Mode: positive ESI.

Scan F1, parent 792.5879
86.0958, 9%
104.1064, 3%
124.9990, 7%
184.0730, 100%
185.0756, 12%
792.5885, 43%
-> Assigned ions: 124.9990 C2H6O4P+, 86.0958 C5H12N+. ether phosphatidylcholine; PC O-38:6; C46H82NO7P; [M+H]+. Sum composition; the individual chains are not resolved. Retention time: 1176 s.

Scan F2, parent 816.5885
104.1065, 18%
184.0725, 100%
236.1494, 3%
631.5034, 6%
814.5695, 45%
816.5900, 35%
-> Lipid: PC O-40:8 (C48H82NO7P, [M+H]+). Sum composition; the individual chains are not resolved. Retention time: 1184 s.

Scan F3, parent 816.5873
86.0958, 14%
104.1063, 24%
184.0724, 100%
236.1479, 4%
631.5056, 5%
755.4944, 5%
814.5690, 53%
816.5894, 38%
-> Fragments: 104.1063 C5H14NO+, 86.0958 C5H12N+. Level 3: PC O-40:8 | C48H82NO7P | [M+H]+. Retention time: 1185 s.

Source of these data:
Source: Orbicella faveolata
Mass spectrometer: impact II
Preparation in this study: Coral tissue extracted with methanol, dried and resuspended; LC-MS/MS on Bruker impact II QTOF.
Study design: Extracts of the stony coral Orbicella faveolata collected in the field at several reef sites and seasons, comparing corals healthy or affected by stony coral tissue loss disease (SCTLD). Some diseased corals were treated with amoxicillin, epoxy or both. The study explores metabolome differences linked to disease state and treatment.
This injection: setting: ECA; material: coral tissue extract; time: Summer; treatment: epoxy
Title: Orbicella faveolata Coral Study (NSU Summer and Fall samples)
